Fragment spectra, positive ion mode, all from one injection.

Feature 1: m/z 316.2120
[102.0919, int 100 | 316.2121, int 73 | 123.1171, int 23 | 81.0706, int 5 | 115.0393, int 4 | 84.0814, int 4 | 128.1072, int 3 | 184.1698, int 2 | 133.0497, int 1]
Ion C16H30NO5+, likely [M+H]+ of C16H29NO5; structure open. (p = 0.91). Retention 1.6 min.
Structure candidates for C16H29NO5 [M+H]+, most likely first: COC(=O)CCC(=O)OCCN1C(C)(C)CC(O)CC1(C)C (0.11) | CC1(C)CC(OC(=O)CCCC(=O)O)CC(C)(C)N1CCO (in silico) (0.03) | COC(=O)CCC(=O)OC1CC(C)(C)N(CCO)C(C)(C)C1 (in silico) (0.03) | none of these (0.83)
Peaks: m/z 316.2121 precursor | m/z 123.1171 C9H15+ | m/z 115.0393 C5H7O3+ | m/z 102.0919 C5H12NO+ | m/z 81.0706 C6H9+

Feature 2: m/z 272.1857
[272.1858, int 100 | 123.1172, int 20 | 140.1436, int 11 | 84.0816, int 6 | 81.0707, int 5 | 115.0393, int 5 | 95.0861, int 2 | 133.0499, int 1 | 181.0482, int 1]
The ion is C14H26NO4+. (p = 1.00). Retention 1.9 min.
Peaks: m/z 272.1858 precursor | m/z 140.1436 C9H18N+ | m/z 133.0499 C5H9O4+ | m/z 123.1172 C9H15+ | m/z 115.0393 C5H7O3+ | m/z 95.0861 C7H11+ | m/z 84.0816 C5H10N+ | m/z 81.0707 C6H9+

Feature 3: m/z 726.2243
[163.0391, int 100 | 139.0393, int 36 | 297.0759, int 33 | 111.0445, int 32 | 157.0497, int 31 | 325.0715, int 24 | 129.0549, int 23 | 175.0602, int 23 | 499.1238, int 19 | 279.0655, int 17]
Ion C32H40NO18+, likely [M+NH4]+ of C32H36O18; structure open. (p = 0.92). Retention 2.1 min.
Structure candidates for C32H36O18 [M+NH4]+, most likely first: O=C(OC1CC(O)(C(=O)O)CC(O)C1O)C1C(C(=O)OC2CC(O)(C(=O)O)CC(O)C2O)C(c2ccc(O)c(O)c2)C1c1ccc(O)c(O)c1 (0.17) | none of these (0.83)
Peaks: m/z 499.1238 C25H23O11+ | m/z 325.0715 C18H13O6+ | m/z 297.0759 C17H13O5+ | m/z 279.0655 C17H11O4+ | m/z 175.0602 C7H11O5+ | m/z 163.0391 C9H7O3+ | m/z 157.0497 C7H9O4+ | m/z 139.0393 C7H7O3+ | m/z 129.0549 C6H9O3+ | m/z 111.0445 C6H7O2+

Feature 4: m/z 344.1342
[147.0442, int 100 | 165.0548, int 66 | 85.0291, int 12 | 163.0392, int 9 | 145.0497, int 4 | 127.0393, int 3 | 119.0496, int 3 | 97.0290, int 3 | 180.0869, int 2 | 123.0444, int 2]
Ion C15H22NO8+, likely [M+NH4]+ of C15H18O8; structure open. (p = 1.00). Retention 2.2 min.
Structure candidates for C15H18O8 [M+NH4]+, most likely first: O=C(O)C=Cc1ccc(OC2OC(CO)C(O)C(O)C2O)cc1 (0.30) | Coumaroyl Hexoside, O=C(C=Cc1ccc(O)cc1)OC1OC(CO)C(O)C(O)C1O (0.08) | O=C(O)C=Cc1ccccc1OC1OC(CO)C(O)C(O)C1O (0.05) | none of these (0.57)
Peaks: m/z 165.0548 C9H9O3+ | m/z 163.0392 C9H7O3+ | m/z 147.0442 C9H7O2+ | m/z 85.0291 C4H5O2+

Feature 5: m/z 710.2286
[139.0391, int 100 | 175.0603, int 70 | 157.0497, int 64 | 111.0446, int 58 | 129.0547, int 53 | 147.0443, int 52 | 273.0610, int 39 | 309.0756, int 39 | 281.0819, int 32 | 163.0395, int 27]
Ion C32H40NO17+, likely [M+NH4]+ of C32H36O17; structure open. (p = 0.95). Retention 3.0 min.
Peaks: m/z 309.0756 C18H13O5+ | m/z 281.0819 C17H13O4+ | m/z 273.0610 C11H13O8+ | m/z 175.0603 C7H11O5+ | m/z 163.0395 C9H7O3+ | m/z 157.0497 C7H9O4+ | m/z 147.0443 C9H7O2+ | m/z 139.0391 C7H7O3+ | m/z 129.0547 C6H9O3+ | m/z 111.0446 C6H7O2+

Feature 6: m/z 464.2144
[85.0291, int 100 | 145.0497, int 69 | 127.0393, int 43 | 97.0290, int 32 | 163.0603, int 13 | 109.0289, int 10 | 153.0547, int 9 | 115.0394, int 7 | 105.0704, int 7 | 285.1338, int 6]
Ion C20H34NO11+, likely [M+NH4]+ of C20H30O11; structure open. (p = 1.00). Retention 3.0 min.
Structure candidates for C20H30O11 [M+NH4]+, most likely first: OCC1OC(OCC2OC(OCCc3ccccc3)C(O)C(O)C2O)C(O)C(O)C1O (0.13) | Phenethyl sophoroside, OCC1OC(OC2C(OCCc3ccccc3)OC(CO)C(O)C2O)C(O)C(O)C1O (0.07) | none of these (0.80)
Peaks: m/z 285.1338 C14H21O6+ | m/z 163.0603 C6H11O5+ | m/z 153.0547 C8H9O3+ | m/z 145.0497 C6H9O4+ | m/z 127.0393 C6H7O3+ | m/z 115.0394 C5H7O3+ | m/z 109.0289 C6H5O2+ | m/z 105.0704 C8H9+ | m/z 97.0290 C5H5O2+ | m/z 85.0291 C4H5O2+

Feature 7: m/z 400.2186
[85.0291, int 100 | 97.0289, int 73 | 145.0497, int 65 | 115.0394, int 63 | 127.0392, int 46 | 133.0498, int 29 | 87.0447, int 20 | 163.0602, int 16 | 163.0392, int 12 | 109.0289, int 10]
Ion C16H34NO10+, likely [M+NH4]+ of C16H30O10; structure open. (p = 1.00). Retention 3.0 min.
Structure candidates for C16H30O10 [M+NH4]+, most likely first: CC(C)CCOC1OC(COC2OCC(O)C(O)C2O)C(O)C(O)C1O (0.13) | CCCCCOC1OC(COC2OCC(O)C(O)C2O)C(O)C(O)C1O (in silico) (0.07) | none of these (0.80)
Peaks: m/z 163.0602 C6H11O5+ | m/z 163.0392 C9H7O3+ | m/z 145.0497 C6H9O4+ | m/z 133.0498 C5H9O4+ | m/z 127.0392 C6H7O3+ | m/z 115.0394 C5H7O3+ | m/z 109.0289 C6H5O2+ | m/z 97.0289 C5H5O2+ | m/z 87.0447 C4H7O2+ | m/z 85.0291 C4H5O2+

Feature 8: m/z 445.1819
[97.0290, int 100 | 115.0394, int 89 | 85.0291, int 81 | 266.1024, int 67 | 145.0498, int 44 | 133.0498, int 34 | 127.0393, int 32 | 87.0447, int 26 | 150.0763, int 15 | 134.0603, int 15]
Ion C19H29N2O10+, likely [M+NH4]+ of C19H25NO10; structure open. (p = 0.99). Retention 3.1 min.
Structure candidates for C19H25NO10 [M+NH4]+, most likely first: Vicianin, N#CC(OC1OC(COC2OCC(O)C(O)C2O)C(O)C(O)C1O)c1ccccc1 (0.10) | none of these (0.90)
Peaks: m/z 266.1024 C13H16NO5+ | m/z 150.0763 C5H12NO4+ | m/z 145.0498 C6H9O4+ | m/z 134.0603 C8H8NO+ | m/z 133.0498 C5H9O4+ | m/z 127.0393 C6H7O3+ | m/z 115.0394 C5H7O3+ | m/z 97.0290 C5H5O2+ | m/z 87.0447 C4H7O2+ | m/z 85.0291 C4H5O2+

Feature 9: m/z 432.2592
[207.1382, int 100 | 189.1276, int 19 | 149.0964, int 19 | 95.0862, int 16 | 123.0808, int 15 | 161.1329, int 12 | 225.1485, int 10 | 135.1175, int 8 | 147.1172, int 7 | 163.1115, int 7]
Ion C21H38NO8+, likely [M+NH4]+ of C21H34O8; structure open. (p = 0.93). Retention 3.1 min.
Peaks: m/z 225.1485 C13H21O3+ | m/z 207.1382 C13H19O2+ | m/z 189.1276 C13H17O+ | m/z 163.1115 C11H15O+ | m/z 161.1329 C12H17+ | m/z 149.0964 C10H13O+ | m/z 147.1172 C11H15+ | m/z 135.1175 C10H15+ | m/z 123.0808 C8H11O+ | m/z 95.0862 C7H11+

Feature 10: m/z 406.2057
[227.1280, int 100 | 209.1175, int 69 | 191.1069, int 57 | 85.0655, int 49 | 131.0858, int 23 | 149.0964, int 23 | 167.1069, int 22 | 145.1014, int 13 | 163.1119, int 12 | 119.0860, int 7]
[M+NH4]+, C18H28O9, O=C(O)CC1CCC(=O)C1CC=CCCOC1OC(CO)C(O)C(O)C1O, 12:4+3O fatty acyl hexoside [level 2] Regioisomers cannot be ruled out by MS2. Retention 3.1 min.
Peaks: m/z 227.1280 C12H19O4+ | m/z 209.1175 C12H17O3+ | m/z 191.1069 C12H15O2+ | m/z 167.1069 C10H15O2+ | m/z 163.1119 C11H15O+ | m/z 149.0964 C10H13O+ | m/z 145.1014 C11H13+ | m/z 131.0858 C10H11+ | m/z 119.0860 C9H11+ | m/z 85.0655 C5H9O+

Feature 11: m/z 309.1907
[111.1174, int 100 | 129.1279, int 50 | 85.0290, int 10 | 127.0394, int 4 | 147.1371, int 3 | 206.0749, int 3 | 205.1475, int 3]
Ion C14H29O7+, likely [M+H]+ of C14H28O7; structure open. Class: Fatty Acyls. (p = 0.92). Retention 3.2 min.
Peaks: m/z 129.1279 C8H17O+ | m/z 127.0394 C6H7O3+ | m/z 111.1174 C8H15+ | m/z 85.0290 C4H5O2+

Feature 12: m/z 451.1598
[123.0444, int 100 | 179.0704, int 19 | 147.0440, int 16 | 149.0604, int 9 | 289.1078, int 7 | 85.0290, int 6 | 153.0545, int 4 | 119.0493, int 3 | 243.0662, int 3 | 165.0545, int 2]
Ion C22H27O10+, likely [M+H]+ of C22H26O10; structure open. (p = 0.84). Retention 3.2 min.
Structure candidates for C22H26O10 [M+H]+, most likely first: Auriculoside, COc1c(O)cc(C2CCc3ccc(O)cc3O2)cc1OC1OC(CO)C(O)C(O)C1O (0.12) | none of these (0.88)
Peaks: m/z 289.1078 C16H17O5+ | m/z 179.0704 C10H11O3+ | m/z 153.0545 C8H9O3+ | m/z 149.0604 C9H9O2+ | m/z 147.0440 C9H7O2+ | m/z 123.0444 C7H7O2+ | m/z 85.0290 C4H5O2+

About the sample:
Source: Psychotria insularum
Mass spectrometer: Q Exactive
Preparation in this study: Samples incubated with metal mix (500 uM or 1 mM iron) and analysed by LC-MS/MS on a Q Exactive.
Run details: treatment: no metal added; material: leaf extract
Title: 10142020 Fe binding compounds
Tags: psychotria insularum, leaf extract, iron-binding, flavonol glycosides
Repository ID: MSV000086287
